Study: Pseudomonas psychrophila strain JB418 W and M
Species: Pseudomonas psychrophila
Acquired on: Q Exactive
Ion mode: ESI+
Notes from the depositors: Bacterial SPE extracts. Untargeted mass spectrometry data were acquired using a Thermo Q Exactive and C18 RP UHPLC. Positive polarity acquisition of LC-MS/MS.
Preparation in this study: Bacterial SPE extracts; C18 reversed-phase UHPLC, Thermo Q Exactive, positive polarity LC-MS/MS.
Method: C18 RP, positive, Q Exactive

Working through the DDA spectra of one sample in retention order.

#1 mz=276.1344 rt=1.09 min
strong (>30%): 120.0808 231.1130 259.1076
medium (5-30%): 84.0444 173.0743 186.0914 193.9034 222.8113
The ion is C14H18N3O3+. Estimated probability 1.00.
Ranked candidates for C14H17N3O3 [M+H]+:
Cyclo(S-Phe-S-Gln), NC(=O)CCC1NC(=O)C(Cc2ccccc2)NC1=O: 30%
something else: 70%
Peaks:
259.1076 = C14H15N2O3+ loss of NH3
231.1130 = C13H15N2O2+ loss of CH3NO
186.0914 = C12H12NO+ loss of C2H6N2O2
120.0808 = C8H10N+
84.0444 = C4H6NO+

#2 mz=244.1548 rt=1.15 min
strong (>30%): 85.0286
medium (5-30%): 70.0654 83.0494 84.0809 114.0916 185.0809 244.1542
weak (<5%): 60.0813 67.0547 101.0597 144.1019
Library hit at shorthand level: CAR 5:1 | C12H22NO4 | [M]+.
Peaks:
244.1542 = C12H22NO4+ (precursor)
185.0809 = C9H13O4+ loss of C3H9N
144.1019 = C7H14NO2+
101.0597 = C5H9O2+
85.0286 = C4H5O2+
83.0494 = C5H7O+
60.0813 = C3H10N+

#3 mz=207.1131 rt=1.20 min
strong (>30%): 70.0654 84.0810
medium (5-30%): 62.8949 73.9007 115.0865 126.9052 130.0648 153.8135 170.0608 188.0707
The ion is C11H15N2O2+. Estimated probability 1.00.
Ranked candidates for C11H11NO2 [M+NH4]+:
Indole-3-propionic acid, O=C(O)CCc1c[nH]c2ccccc12: 26%
something else: 74%
Peaks:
130.0648 = C9H8N+ loss of C2H7NO2
115.0865 = C5H11N2O+ loss of C6H4O
84.0810 = C5H10N+
70.0654 = C4H8N+

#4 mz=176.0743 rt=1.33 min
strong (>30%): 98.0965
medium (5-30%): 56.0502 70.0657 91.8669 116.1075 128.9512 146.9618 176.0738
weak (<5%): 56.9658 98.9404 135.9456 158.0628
The ion is C7H14NO2S+. Estimated probability 0.94.
Peaks:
176.0738 = C7H14NO2S+ (precursor)
158.0628 = C7H12NOS+ loss of H2O
116.1075 = C6H14NO+ loss of COS
98.0965 = C6H12N+ loss of CH2O2S
70.0657 = C4H8N+
56.0502 = C3H6N+

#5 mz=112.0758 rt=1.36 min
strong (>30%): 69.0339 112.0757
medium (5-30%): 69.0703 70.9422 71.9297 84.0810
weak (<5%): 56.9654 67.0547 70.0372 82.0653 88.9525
The ion is C6H10NO+. Estimated probability 1.00.
Peaks:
112.0757 = C6H10NO+ (precursor)
84.0810 = C5H10N+ loss of CO
69.0703 = C5H9+ loss of HNCO
69.0339 = C4H5O+ loss of C2H5N

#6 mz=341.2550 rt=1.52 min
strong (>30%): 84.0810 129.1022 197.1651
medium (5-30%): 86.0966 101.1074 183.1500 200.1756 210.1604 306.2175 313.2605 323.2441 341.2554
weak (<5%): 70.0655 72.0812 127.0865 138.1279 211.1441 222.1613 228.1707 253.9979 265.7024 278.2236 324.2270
The ion is C17H33N4O3+. Estimated probability 0.99.
Peaks:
341.2554 = C17H33N4O3+ (precursor)
323.2441 = C17H31N4O2+ loss of H2O
313.2605 = C16H33N4O2+ loss of CO
306.2175 = C17H28N3O2+ loss of H2O + NH3
228.1707 = C11H22N3O2+
211.1441 = C11H19N2O2+
210.1604 = C11H20N3O+
200.1756 = C10H22N3O+
197.1651 = C11H21N2O+
183.1500 = C10H19N2O+
129.1022 = C6H13N2O+
127.0865 = C6H11N2O+
101.1074 = C5H13N2+
86.0966 = C5H12N+
84.0810 = C5H10N+
72.0812 = C4H10N+

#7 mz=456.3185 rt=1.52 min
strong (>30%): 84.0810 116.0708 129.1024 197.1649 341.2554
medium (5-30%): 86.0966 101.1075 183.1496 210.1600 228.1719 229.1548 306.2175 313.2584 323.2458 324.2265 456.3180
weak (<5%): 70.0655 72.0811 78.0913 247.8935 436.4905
Ion C22H42N5O5+, likely [M+H]+ of C22H41N5O5; structure open. Estimated probability 0.96.
Ranked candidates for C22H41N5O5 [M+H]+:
CC(C)CC(NC(=O)C(NC(=O)C(N)CCCCN)C(C)C)C(=O)N1CCCC1C(=O)O (in silico): 9%
CCC(C)C(NC(=O)C(NC(=O)C(N)CCCCN)C(C)C)C(=O)N1CCCC1C(=O)O (in silico): 3%
something else: 88%
Peaks:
456.3180 = C22H42N5O5+ (precursor)
341.2554 = C17H33N4O3+
323.2458 = C19H33NO3+•
306.2175 = C17H28N3O2+
229.1548 = C11H21N2O3+
210.1600 = C11H20N3O+
197.1649 = C11H21N2O+
183.1496 = C10H19N2O+
129.1024 = C6H13N2O+
116.0708 = C5H10NO2+
101.1075 = C5H13N2+
86.0966 = C5H12N+
84.0810 = C5H10N+
72.0811 = C4H10N+
70.0655 = C4H8N+

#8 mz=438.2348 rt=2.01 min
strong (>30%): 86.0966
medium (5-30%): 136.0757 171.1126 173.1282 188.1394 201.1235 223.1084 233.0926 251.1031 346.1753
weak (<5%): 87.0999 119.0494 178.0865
Ion C20H32N5O6+, likely [M+H]+ of C20H31N5O6; structure open. Estimated probability 1.00.
Peaks:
251.1031 = C12H15N2O4+
233.0926 = C12H13N2O3+
223.1084 = C11H15N2O3+
201.1235 = C9H17N2O3+
188.1394 = C8H18N3O2+
178.0865 = C10H12NO2+
173.1282 = C8H17N2O2+
171.1126 = C8H15N2O2+
136.0757 = C8H10NO+
86.0966 = C5H12N+

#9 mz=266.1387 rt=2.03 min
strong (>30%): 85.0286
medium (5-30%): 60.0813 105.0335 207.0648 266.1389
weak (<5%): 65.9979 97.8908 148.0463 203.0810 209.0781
The ion is C14H20NO4+. Estimated probability 1.00.
Peaks:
266.1389 = C14H20NO4+ (precursor)
207.0648 = C11H11O4+ loss of C3H9N
105.0335 = C7H5O+
85.0286 = C4H5O2+
60.0813 = C3H10N+

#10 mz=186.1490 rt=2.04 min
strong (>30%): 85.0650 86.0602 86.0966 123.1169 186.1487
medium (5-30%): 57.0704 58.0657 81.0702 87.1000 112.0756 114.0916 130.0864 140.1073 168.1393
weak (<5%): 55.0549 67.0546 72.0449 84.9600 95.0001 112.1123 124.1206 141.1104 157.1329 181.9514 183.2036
The ion is C10H20NO2+. Estimated probability 1.00.
Peaks:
186.1487 = C10H20NO2+ (precursor)
168.1393 = C10H18NO+ loss of H2O
140.1073 = C8H14NO+ loss of C2H6O
130.0864 = C6H12NO2+ loss of C4H8
123.1169 = C9H15+ loss of CH5NO2
114.0916 = C6H12NO+ loss of C4H8O
112.1123 = C7H14N+ loss of C3H6O2
112.0756 = C6H10NO+ loss of C4H10O
86.0966 = C5H12N+
86.0602 = C4H8NO+
85.0650 = C5H9O+
81.0702 = C6H9+
67.0546 = C5H7+
58.0657 = C3H8N+
57.0704 = C4H9+

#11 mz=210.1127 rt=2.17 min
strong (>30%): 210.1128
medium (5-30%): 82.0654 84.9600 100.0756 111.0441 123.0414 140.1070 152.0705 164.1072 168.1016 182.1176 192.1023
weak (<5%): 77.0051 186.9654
The ion is C11H16NO3+. Estimated probability 0.99.
Peaks:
210.1128 = C11H16NO3+ (precursor)
192.1023 = C11H14NO2+ loss of H2O
182.1176 = C10H16NO2+ loss of CO
168.1016 = C9H14NO2+ loss of C2H2O
164.1072 = C10H14NO+ loss of CH2O2
152.0705 = C8H10NO2+ loss of C3H6O
140.1070 = C8H14NO+ loss of C3H2O2
111.0441 = C6H7O2+ loss of C5H9NO
100.0756 = C5H10NO+
82.0654 = C5H8N+

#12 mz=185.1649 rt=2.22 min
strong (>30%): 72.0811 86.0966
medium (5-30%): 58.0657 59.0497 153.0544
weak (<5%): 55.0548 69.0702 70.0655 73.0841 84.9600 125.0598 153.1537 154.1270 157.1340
The ion is C10H21N2O+. Estimated probability 0.99.
Peaks:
86.0966 = C5H12N+ loss of C5H9NO
72.0811 = C4H10N+
59.0497 = C3H7O+
58.0657 = C3H8N+
55.0548 = C4H7+

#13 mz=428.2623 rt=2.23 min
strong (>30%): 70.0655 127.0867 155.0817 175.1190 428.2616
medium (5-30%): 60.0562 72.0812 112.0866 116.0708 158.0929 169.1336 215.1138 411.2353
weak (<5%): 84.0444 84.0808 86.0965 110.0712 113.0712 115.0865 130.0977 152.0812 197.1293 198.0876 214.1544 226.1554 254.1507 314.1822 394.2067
Ion C18H34N7O5+, likely [M+H]+ of C18H33N7O5; structure open. Estimated probability 0.99.
Peaks:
428.2616 = C18H34N7O5+ (precursor)
411.2353 = C18H31N6O5+ loss of NH3
314.1822 = C13H24N5O4+
254.1507 = C12H20N3O3+
226.1554 = C11H20N3O2+
215.1138 = C8H15N4O3+
214.1544 = C10H20N3O2+
198.0876 = C8H12N3O3+
197.1293 = C10H17N2O2+
175.1190 = C6H15N4O2+
169.1336 = C9H17N2O+
158.0929 = C6H12N3O2+
155.0817 = C7H11N2O2+
152.0812 = C7H10N3O+
130.0977 = C5H12N3O+
127.0867 = C6H11N2O+
116.0708 = C5H10NO2+
115.0865 = C5H11N2O+
112.0866 = C5H10N3+
86.0965 = C5H12N+
84.0444 = C4H6NO+
72.0812 = C4H10N+
70.0655 = C4H8N+

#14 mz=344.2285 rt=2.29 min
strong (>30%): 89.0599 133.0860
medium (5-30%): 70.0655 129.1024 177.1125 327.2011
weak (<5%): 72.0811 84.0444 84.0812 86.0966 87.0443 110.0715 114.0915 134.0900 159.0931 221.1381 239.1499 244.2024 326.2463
Best structure, with high confidence: heptaethylene glycol, OCCOCCOCCOCCOCCOCCOCCO (C14H30O8, [M+NH4]+). Class: Organooxygen compounds. Estimated probability 0.94.
Ranked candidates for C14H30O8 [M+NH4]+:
heptaethylene glycol, OCCOCCOCCOCCOCCOCCOCCO: 94%
something else: 6%
Peaks:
327.2011 = C14H31O8+ loss of NH3
177.1125 = C8H17O4+ from *CCOCCOCCOCCO
133.0860 = C6H13O3+ from *CCOCCOCCO
89.0599 = C4H9O2+ from *CCOCCO

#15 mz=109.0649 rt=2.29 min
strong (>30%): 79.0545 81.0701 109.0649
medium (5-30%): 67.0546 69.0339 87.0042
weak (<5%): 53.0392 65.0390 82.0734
The ion is C7H9O+. Estimated probability 1.00.
Peaks:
109.0649 = C7H9O+ (precursor)
81.0701 = C6H9+ loss of CO
79.0545 = C6H7+ loss of CH2O
69.0339 = C4H5O+ loss of C3H4
67.0546 = C5H7+ loss of C2H2O

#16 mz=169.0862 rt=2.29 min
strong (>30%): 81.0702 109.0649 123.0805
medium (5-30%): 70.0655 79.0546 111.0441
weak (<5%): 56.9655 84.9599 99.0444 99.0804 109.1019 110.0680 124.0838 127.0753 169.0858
Ion C9H13O3+, likely [M+H]+ of C9H12O3; structure open. Estimated probability 0.95.
Ranked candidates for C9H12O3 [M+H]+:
3-methyl-2-(3-oxobutyl)-2H-furan-5-one, CC(=O)CCC1OC(=O)C=C1C: 40%
3,5-dimethyl-5-(2-oxopropyl)furan-2-one, CC(=O)CC1(C)C=C(C)C(=O)O1: 10%
CC(=O)CCC1=C(C)COC1=O (in silico): 5%
something else: 45%
Peaks:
169.0858 = C9H13O3+ (precursor)
127.0753 = C7H11O2+ loss of C2H2O
123.0805 = C8H11O+ loss of CH2O2
111.0441 = C6H7O2+ loss of C3H6O
109.0649 = C7H9O+ loss of C2H4O2
99.0444 = C5H7O2+ loss of C4H6O
81.0702 = C6H9+ loss of C3H4O3
79.0546 = C6H7+ loss of C3H6O3

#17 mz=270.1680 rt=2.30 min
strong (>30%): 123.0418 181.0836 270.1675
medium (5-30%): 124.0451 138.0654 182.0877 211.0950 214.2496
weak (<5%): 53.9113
Ion C12H25NNaO4+, likely [M+Na]+ of C12H25NO4; structure open. Another ion of the same compound would help confirm this. Estimated probability 0.91.
Peaks:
270.1675 = C12H25NNaO4+ (precursor)
211.0950 = C9H16NaO4+ loss of C3H9N
181.0836 = C8H14NaO3+ loss of C4H11NO
123.0418 = C5H8NaO2+

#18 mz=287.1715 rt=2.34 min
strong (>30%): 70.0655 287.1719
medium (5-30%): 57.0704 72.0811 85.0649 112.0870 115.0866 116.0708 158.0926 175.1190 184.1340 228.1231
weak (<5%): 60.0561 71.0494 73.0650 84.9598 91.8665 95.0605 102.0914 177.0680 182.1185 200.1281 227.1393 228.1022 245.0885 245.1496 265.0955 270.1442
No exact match. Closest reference: Arg-C5:0, CCCCC(=O)NC(CCCNC(=N)N)C(=O)O ([M+H]+ 259.1765), shifted by +27.9949 (+CO). 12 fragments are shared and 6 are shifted. Likely C12H22N4O4, observed as [M+H]+. The link is tentative.
Peaks:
287.1719 = C12H23N4O4+ (precursor)
270.1442 = C12H20N3O4+ loss of NH3
228.1231 = C11H18NO4+ loss of CH5N3
227.1393 = C11H19N2O3+ loss of CH4N2O
200.1281 = C10H18NO3+ loss of C2H5N3O
184.1340 = C10H18NO2+
182.1185 = C10H16NO2+
175.1190 = C6H15N4O2+
158.0926 = C6H12N3O2+
116.0708 = C5H10NO2+
115.0866 = C5H11N2O+
112.0870 = C5H10N3+
102.0914 = C5H12NO+
95.0605 = C5H7N2+
85.0649 = C5H9O+
72.0811 = C4H10N+
71.0494 = C4H7O+
70.0655 = C4H8N+
57.0704 = C4H9+

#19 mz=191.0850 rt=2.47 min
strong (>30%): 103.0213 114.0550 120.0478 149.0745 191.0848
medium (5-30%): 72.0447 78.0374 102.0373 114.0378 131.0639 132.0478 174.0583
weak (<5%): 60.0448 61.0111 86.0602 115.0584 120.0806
Ion C7H15N2O2S+, likely [M+H]+ of C7H14N2O2S; structure open. Estimated probability 0.90.
Ranked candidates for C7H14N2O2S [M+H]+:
S-[2-(3-aminopropanoylamino)ethyl] ethanethioate, CC(=O)SCCNC(=O)CCN: 38%
CC(=O)NCCC(=O)SCCN (in silico): 4%
something else: 58%
Peaks:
191.0848 = C7H15N2O2S+ (precursor)
174.0583 = C7H12NO2S+ loss of NH3
149.0745 = C5H13N2OS+ loss of C2H2O
132.0478 = C5H10NOS+ loss of C2H5NO
131.0639 = C5H11N2S+ loss of C2H4O2
120.0478 = C4H10NOS+ loss of C3H5NO
114.0550 = C5H8NO2+ loss of C2H7NS
114.0378 = C5H8NS+ loss of C2H7NO2
103.0213 = C4H7OS+ loss of C3H8N2O
102.0373 = C4H8NS+ loss of C3H7NO2
78.0374 = C2H8NS+
72.0447 = C3H6NO+

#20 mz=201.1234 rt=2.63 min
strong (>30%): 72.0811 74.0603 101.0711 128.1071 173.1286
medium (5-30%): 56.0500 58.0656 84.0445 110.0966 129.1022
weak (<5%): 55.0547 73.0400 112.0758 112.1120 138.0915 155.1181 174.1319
The ion is C9H17N2O3+. Estimated probability 1.00.
Ranked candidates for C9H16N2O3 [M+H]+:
3-[(1R)-1-hydroxyethyl]-6-propan-2-ylpiperazine-2,5-dione, CC(C)C1NC(=O)C(C(C)O)NC1=O: 15%
something else: 85%
Peaks:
173.1286 = C8H17N2O2+ loss of CO
129.1022 = C6H13N2O+ loss of C3H4O2
128.1071 = C7H14NO+ loss of C2H3NO2
110.0966 = C7H12N+ loss of C2H5NO3
101.0711 = C4H9N2O+
84.0445 = C4H6NO+
74.0603 = C3H8NO+
72.0811 = C4H10N+
58.0656 = C3H8N+
56.0500 = C3H6N+
